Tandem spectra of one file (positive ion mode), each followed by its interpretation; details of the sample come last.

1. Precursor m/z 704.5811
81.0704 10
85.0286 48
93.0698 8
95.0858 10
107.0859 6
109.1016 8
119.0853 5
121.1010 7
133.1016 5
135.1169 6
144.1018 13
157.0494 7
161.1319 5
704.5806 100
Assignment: Level 4: C43H78NO6+. Retention 21.2 min.
Fragment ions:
  704.5806 precursor
  161.1319 C12H17+
  157.0494 C7H9O4+
  135.1169 C10H15+
  133.1016 C10H13+
  121.1010 C9H13+
  119.0853 C9H11+
  109.1016 C8H13+
  107.0859 C8H11+
  95.0858 C7H11+
  93.0698 C7H9+
  85.0286 C4H5O2+
  81.0704 C6H9+

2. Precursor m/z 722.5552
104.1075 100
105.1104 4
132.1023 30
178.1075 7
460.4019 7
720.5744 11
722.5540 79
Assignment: C42H76NO8+; most likely C42H75NO8 as [M+H]+. No structure assigned. Retention 20.8 min.
Fragment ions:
  722.5540 precursor
  178.1075 C7H16NO4+
  132.1023 C6H14NO2+
  104.1075 C5H14NO+

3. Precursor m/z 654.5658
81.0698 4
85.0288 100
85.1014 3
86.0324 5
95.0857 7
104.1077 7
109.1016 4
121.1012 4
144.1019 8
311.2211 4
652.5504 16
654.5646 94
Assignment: Precursor ion composition C39H76NO6+; no structure assigned. Retention 21.3 min.
Fragment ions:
  654.5646 precursor
  311.2211 C18H31O4+
  95.0857 C7H11+
  85.0288 C4H5O2+

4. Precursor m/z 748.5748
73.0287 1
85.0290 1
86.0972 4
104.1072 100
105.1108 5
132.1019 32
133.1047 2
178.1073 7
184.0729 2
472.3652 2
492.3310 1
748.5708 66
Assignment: Best ion formula, uncertain: C44H78NO8+. Retention 20.7 min.
Fragment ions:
  748.5708 precursor
  178.1073 C7H16NO4+
  132.1019 C6H14NO2+
  104.1072 C5H14NO+
  86.0972 C5H12N+

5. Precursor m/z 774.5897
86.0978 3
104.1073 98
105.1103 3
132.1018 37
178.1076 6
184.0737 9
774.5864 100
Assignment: Best ion formula, uncertain: C46H80NO8+. Retention 21.2 min.
Fragment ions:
  774.5864 precursor
  178.1076 C7H16NO4+
  132.1018 C6H14NO2+
  104.1073 C5H14NO+

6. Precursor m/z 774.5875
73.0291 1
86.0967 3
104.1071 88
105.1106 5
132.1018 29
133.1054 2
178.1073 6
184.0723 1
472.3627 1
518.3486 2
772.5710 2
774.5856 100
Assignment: Best ion formula, uncertain: C46H80NO8+. Retention 20.9 min.
Fragment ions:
  774.5856 precursor
  178.1073 C7H16NO4+
  132.1018 C6H14NO2+
  104.1071 C5H14NO+

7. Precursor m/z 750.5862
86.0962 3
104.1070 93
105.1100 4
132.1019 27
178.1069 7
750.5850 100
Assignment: Composition C44H80NO8+; not identified further. Class: Glycerolipids. Retention 21.5 min.
Fragment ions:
  750.5850 precursor
  178.1069 C7H16NO4+
  132.1019 C6H14NO2+
  104.1070 C5H14NO+

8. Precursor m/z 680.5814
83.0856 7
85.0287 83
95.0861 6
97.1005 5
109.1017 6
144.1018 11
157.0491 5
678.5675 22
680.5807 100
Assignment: Formula only (level 4): ion C41H78NO6+; adduct uncertain. Retention 21.2 min.
Fragment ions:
  680.5807 precursor
  157.0491 C7H9O4+
  109.1017 C8H13+
  97.1005 C7H13+
  95.0861 C7H11+
  85.0287 C4H5O2+
  83.0856 C6H11+

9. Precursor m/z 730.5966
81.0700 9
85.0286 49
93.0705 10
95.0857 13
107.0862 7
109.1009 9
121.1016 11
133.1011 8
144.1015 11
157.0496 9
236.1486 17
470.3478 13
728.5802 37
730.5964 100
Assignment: Formula only (level 4): ion C45H80NO6+; adduct uncertain. Retention 20.8 min.
Fragment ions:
  730.5964 precursor
  470.3478 C26H48NO6+
  236.1486 C10H22NO5+
  157.0496 C7H9O4+
  133.1011 C10H13+
  121.1016 C9H13+
  109.1009 C8H13+
  107.0862 C8H11+
  95.0857 C7H11+
  93.0705 C7H9+
  85.0286 C4H5O2+
  81.0700 C6H9+

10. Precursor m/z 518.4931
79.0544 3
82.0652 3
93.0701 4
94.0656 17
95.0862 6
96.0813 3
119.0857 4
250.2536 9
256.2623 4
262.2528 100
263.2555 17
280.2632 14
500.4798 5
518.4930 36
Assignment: Composition C34H64NO2+; not identified further. Retention 21.3 min.
Fragment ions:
  518.4930 precursor
  280.2632 C18H34NO+
  262.2528 C18H32N+
  250.2536 C17H32N+
  95.0862 C7H11+
  94.0656 C6H8N+
  93.0701 C7H9+

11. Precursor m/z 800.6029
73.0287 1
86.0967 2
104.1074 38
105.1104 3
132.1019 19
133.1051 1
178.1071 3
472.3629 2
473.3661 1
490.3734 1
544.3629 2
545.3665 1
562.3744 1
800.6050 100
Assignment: Composition C48H82NO8+; not identified further. Retention 21.2 min.
Fragment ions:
  800.6050 precursor
  544.3629 C32H50NO6+
  472.3629 C26H50NO6+
  178.1071 C7H16NO4+
  132.1019 C6H14NO2+
  104.1074 C5H14NO+
  86.0967 C5H12N+

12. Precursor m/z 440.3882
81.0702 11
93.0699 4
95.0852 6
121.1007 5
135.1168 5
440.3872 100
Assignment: Best ion formula, uncertain: C30H50NO+. Retention 20.9 min.
Fragment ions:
  440.3872 precursor
  135.1168 C10H15+
  121.1007 C9H13+
  95.0852 C7H11+
  93.0699 C7H9+
  81.0702 C6H9+

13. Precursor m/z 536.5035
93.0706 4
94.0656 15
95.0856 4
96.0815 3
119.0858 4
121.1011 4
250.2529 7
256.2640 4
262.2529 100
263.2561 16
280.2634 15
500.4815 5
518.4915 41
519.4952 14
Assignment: C34H66NO3+; most likely C34H65NO3 as [M+H]+. No structure assigned. Retention 21.3 min.
Fragment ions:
  518.4915 C34H64NO2+ (H2O lost)
  500.4815 C34H62NO+ (2 H2O lost)
  280.2634 C18H34NO+
  262.2529 C18H32N+
  250.2529 C17H32N+
  119.0858 C9H11+
  94.0656 C6H8N+

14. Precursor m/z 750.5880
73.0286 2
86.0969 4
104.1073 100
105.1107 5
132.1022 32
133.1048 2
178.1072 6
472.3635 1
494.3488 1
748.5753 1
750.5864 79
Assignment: Composition C44H80NO8+; not identified further. Retention 21.2 min.
Fragment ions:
  750.5864 precursor
  178.1072 C7H16NO4+
  132.1022 C6H14NO2+
  104.1073 C5H14NO+

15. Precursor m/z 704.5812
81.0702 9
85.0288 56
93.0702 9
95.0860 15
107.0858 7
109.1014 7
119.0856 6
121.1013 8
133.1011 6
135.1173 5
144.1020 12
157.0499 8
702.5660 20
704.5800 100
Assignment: Formula only (level 4): ion C43H78NO6+; adduct uncertain. Retention 20.8 min.
Fragment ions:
  704.5800 precursor
  157.0499 C7H9O4+
  135.1173 C10H15+
  133.1011 C10H13+
  121.1013 C9H13+
  119.0856 C9H11+
  109.1014 C8H13+
  107.0858 C8H11+
  95.0860 C7H11+
  93.0702 C7H9+
  85.0288 C4H5O2+
  81.0702 C6H9+

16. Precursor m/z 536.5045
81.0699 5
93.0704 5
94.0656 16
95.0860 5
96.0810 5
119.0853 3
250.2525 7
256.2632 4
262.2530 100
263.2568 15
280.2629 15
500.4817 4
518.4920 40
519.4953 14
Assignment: C34H66NO3+; most likely C34H65NO3 as [M+H]+. No structure assigned. Retention 21.3 min.
Fragment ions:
  518.4920 C34H64NO2+ (H2O lost)
  280.2629 C18H34NO+
  262.2530 C18H32N+
  256.2632 C16H34NO+
  250.2525 C17H32N+
  96.0810 C6H10N+
  95.0860 C7H11+
  94.0656 C6H8N+
  93.0704 C7H9+
  81.0699 C6H9+

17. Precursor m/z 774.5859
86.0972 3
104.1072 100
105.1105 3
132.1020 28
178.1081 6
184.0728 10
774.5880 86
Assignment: Best ion formula, uncertain: C46H80NO8+. Retention 21.2 min.
Fragment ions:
  774.5880 precursor
  178.1081 C7H16NO4+
  132.1020 C6H14NO2+
  104.1072 C5H14NO+

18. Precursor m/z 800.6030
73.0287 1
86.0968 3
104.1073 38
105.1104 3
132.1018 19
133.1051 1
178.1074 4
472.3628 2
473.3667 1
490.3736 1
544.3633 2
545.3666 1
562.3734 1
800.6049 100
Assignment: Composition C48H82NO8+; not identified further. Retention 21.1 min.
Fragment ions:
  800.6049 precursor
  544.3633 C32H50NO6+
  472.3628 C26H50NO6+
  178.1074 C7H16NO4+
  132.1018 C6H14NO2+
  104.1073 C5H14NO+
  86.0968 C5H12N+

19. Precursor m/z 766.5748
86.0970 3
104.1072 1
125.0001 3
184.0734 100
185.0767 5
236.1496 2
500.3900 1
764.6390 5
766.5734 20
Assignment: [M+H]+ of PC O-36:5, C44H80NO7P (rule-based lipid annotation). Sum composition; the individual chains are not resolved. Retention 21.4 min.

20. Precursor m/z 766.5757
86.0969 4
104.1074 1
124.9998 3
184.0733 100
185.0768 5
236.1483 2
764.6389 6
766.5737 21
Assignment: ether phosphatidylcholine; PC O-36:5; C44H80NO7P; [M+H]+. Retention 21.1 min.

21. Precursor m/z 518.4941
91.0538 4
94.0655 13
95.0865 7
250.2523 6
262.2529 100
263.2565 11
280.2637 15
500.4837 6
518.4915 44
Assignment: C34H64NO2+; most likely C34H65NO3 as [M+H-H2O]+. No structure assigned. Retention 21.3 min.
Fragment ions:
  518.4915 precursor
  500.4837 C34H62NO+ (H2O lost)
  280.2637 C18H34NO+
  262.2529 C18H32N+
  250.2523 C17H32N+
  94.0655 C6H8N+
  91.0538 C7H7+

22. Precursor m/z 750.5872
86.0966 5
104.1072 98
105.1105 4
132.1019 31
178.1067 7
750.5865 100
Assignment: Composition C44H80NO8+; not identified further. Class: Glycerolipids. Retention 21.5 min.
Fragment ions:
  750.5865 precursor
  178.1067 C7H16NO4+
  132.1019 C6H14NO2+
  104.1072 C5H14NO+
  86.0966 C5H12N+

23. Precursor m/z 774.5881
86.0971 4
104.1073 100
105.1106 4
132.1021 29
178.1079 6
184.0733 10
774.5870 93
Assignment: Best ion formula, uncertain: C46H80NO8+. Retention 21.2 min.
Fragment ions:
  774.5870 precursor
  178.1079 C7H16NO4+
  132.1021 C6H14NO2+
  104.1073 C5H14NO+

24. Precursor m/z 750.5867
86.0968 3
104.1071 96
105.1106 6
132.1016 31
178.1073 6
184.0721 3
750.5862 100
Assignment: Composition C44H80NO8+; not identified further. Retention 21.5 min.
Fragment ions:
  750.5862 precursor
  178.1073 C7H16NO4+
  132.1016 C6H14NO2+
  104.1071 C5H14NO+

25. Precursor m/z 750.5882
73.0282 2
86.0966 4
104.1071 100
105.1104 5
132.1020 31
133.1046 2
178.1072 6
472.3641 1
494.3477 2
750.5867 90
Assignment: Composition C44H80NO8+; not identified further. Retention 21.3 min.
Fragment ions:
  750.5867 precursor
  178.1072 C7H16NO4+
  132.1020 C6H14NO2+
  104.1071 C5H14NO+

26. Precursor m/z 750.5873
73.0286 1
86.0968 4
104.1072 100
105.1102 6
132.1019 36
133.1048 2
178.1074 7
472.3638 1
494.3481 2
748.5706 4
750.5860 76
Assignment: C44H80NO8+; most likely C44H79NO8 as [M+H]+. No structure assigned. Retention 21.0 min.
Fragment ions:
  750.5860 precursor
  178.1074 C7H16NO4+
  132.1019 C6H14NO2+
  104.1072 C5H14NO+
  86.0968 C5H12N+

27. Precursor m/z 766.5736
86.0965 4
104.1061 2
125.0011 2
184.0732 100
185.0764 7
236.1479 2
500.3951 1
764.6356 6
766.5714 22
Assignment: Level 3: PC O-36:5 | C44H80NO7P | [M+H]+. Retention 21.3 min.

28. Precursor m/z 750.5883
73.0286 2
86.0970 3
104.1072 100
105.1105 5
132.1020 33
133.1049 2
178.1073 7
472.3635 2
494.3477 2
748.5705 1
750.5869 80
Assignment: Composition C44H80NO8+; not identified further. Class: Glycerolipids. Retention 21.2 min.
Fragment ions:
  750.5869 precursor
  178.1073 C7H16NO4+
  132.1020 C6H14NO2+
  104.1072 C5H14NO+

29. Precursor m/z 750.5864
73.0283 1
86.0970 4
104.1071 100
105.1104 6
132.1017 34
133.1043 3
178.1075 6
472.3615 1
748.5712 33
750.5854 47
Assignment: C44H80NO8+; most likely C44H79NO8 as [M+H]+. No structure assigned. Retention 20.8 min.
Fragment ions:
  750.5854 precursor
  178.1075 C7H16NO4+
  132.1017 C6H14NO2+
  104.1071 C5H14NO+

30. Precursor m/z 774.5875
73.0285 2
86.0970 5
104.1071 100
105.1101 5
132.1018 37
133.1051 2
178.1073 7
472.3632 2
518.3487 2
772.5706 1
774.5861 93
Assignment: Best ion formula, uncertain: C46H80NO8+. Retention 21.0 min.
Fragment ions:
  774.5861 precursor
  178.1073 C7H16NO4+
  132.1018 C6H14NO2+
  104.1071 C5H14NO+
  86.0970 C5H12N+

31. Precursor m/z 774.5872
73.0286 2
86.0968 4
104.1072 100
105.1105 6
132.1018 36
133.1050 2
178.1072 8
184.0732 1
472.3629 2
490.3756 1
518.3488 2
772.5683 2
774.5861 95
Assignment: Best ion formula, uncertain: C46H80NO8+. Retention 20.9 min.
Fragment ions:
  774.5861 precursor
  178.1072 C7H16NO4+
  132.1018 C6H14NO2+
  104.1072 C5H14NO+

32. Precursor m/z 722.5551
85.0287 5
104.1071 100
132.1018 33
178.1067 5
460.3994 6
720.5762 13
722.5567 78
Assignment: C42H76NO8+; most likely C42H75NO8 as [M+H]+. No structure assigned. Retention 20.8 min.
Fragment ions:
  722.5567 precursor
  460.3994 C26H54NO5+
  178.1067 C7H16NO4+
  132.1018 C6H14NO2+
  104.1071 C5H14NO+
  85.0287 C4H5O2+

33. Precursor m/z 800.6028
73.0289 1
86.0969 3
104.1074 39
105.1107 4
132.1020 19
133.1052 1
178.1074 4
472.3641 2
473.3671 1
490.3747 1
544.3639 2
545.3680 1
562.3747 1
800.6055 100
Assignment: Composition C48H82NO8+; not identified further. Retention 21.2 min.
Fragment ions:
  800.6055 precursor
  544.3639 C32H50NO6+
  472.3641 C26H50NO6+
  178.1074 C7H16NO4+
  132.1020 C6H14NO2+
  104.1074 C5H14NO+
  86.0969 C5H12N+

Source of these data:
Source: Orbicella faveolata
Instrument: impact II
Preparation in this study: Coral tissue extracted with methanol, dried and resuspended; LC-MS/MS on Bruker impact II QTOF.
Treatment: amoxicillin
Health: healthy (SCTLD absent)
Setting: Looe
Time: Winter
Material: coral tissue extract
Title: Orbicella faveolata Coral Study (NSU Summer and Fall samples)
